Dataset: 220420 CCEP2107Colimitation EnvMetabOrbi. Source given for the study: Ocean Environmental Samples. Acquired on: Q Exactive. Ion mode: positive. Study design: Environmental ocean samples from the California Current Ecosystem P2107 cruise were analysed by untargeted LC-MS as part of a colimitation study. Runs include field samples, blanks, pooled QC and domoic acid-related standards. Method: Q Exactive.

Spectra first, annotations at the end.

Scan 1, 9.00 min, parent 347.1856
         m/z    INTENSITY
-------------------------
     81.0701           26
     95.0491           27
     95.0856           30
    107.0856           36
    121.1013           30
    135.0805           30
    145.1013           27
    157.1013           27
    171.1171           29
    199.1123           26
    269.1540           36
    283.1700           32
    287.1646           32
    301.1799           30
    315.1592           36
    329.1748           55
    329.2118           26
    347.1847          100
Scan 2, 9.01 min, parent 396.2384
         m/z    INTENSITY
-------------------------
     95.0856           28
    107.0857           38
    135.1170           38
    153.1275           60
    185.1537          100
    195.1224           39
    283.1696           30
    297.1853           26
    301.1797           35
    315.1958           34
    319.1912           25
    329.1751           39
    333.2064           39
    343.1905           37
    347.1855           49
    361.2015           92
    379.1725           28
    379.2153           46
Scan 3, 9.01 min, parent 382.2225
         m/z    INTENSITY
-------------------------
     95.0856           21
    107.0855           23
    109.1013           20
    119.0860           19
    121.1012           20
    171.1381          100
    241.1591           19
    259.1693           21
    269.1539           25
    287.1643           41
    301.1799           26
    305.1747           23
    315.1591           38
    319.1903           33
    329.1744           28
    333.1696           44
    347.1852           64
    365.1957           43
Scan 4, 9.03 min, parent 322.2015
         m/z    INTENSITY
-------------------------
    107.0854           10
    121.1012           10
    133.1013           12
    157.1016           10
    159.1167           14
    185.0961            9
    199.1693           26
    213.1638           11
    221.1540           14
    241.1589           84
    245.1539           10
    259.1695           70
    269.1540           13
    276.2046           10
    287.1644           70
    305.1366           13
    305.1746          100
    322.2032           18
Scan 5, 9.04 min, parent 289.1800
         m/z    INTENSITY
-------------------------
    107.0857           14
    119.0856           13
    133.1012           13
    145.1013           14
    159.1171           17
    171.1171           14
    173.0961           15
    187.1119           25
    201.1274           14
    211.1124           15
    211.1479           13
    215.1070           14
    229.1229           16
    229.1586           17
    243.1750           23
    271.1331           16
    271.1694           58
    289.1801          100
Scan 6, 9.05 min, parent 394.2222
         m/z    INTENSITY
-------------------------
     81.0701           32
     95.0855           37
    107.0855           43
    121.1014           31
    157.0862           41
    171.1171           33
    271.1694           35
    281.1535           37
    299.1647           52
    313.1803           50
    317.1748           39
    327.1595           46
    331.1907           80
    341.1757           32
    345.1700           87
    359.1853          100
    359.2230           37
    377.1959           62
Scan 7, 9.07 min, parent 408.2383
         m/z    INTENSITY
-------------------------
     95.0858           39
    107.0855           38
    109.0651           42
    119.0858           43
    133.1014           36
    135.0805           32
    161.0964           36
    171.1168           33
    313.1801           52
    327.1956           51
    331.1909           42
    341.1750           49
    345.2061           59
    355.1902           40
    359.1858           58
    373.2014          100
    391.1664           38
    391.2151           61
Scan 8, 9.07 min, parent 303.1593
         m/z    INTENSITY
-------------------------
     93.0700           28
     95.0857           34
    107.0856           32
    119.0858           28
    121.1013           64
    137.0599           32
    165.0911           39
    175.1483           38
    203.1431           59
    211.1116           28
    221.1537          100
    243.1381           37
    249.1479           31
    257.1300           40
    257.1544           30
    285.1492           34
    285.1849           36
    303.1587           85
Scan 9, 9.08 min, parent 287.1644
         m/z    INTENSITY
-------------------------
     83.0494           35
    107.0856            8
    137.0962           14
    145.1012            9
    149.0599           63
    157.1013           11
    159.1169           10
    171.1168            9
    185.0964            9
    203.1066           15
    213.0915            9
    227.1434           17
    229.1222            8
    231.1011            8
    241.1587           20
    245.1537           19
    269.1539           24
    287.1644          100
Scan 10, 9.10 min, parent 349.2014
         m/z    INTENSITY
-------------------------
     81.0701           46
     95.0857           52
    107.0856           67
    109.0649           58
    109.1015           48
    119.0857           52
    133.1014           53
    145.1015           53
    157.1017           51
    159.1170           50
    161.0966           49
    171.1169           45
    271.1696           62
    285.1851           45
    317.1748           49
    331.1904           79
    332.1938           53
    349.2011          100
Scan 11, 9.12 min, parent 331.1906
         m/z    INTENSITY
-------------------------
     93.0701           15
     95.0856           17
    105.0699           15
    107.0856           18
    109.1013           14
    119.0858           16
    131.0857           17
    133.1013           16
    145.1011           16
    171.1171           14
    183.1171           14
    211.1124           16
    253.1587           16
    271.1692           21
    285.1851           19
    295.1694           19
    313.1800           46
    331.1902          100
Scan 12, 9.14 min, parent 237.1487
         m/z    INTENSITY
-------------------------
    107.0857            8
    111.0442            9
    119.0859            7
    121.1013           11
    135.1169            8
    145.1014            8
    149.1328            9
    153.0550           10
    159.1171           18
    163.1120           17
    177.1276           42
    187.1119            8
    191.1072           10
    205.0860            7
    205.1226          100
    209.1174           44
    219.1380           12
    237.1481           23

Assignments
1 (347.1856): Composition C20H27O5+; not identified further.
2 (396.2384): Likely formula C21H30O6 ([M+NH4]+, ion C21H34NO6+).
3 (382.2225): Likely formula C20H28O6 ([M+NH4]+, ion C20H32NO6+).
4 (322.2015): Likely formula C18H24O4 ([M+NH4]+, ion C18H28NO4+).
Structure candidates for C18H24O4 [M+NH4]+, most likely first: C=C1CCC(C2CC(=O)OC2=O)C(=O)CCC2C1CC2(C)C (0.12); CC(C)=C1C(=O)OC2CCC3C(=C(C)C)C(=O)OC3CCC12 (0.04); none of these (0.84)
5 (289.1800): Fragments: 271.1694 C18H23O2+, 187.1119 C13H15O+. Composition C18H25O3+; not identified further.
6 (394.2222): Fragment formulas: 359.1853 C21H27O5+, 345.1700 C20H25O5+. Likely formula C21H28O6 ([M+NH4]+, ion C21H32NO6+).
7 (408.2383): Likely formula C22H30O6 ([M+NH4]+, ion C22H34NO6+).
8 (303.1593): Composition C18H23O4+; not identified further.
9 (287.1644): Composition C18H23O3+; not identified further.
10 (349.2014): Main product ions: 331.1904 C20H27O4+, 271.1696 C18H23O2+, 119.0857 C9H11+, 109.0649 C7H9O+, 107.0856 C8H11+, 95.0857 C7H11+. Composition C20H29O5+; not identified further.
11 (331.1906): Peaks explained: 313.1800 C20H25O3+, 295.1694 C20H23O2+, 285.1851 C19H25O2+, 271.1692 C18H23O2+. Composition C20H27O4+; not identified further. May be an in-source fragment of 7.
12 (237.1487): Main product ions: 209.1174 C12H17O3+, 205.1226 C13H17O2+. Composition C14H21O3+; not identified further.
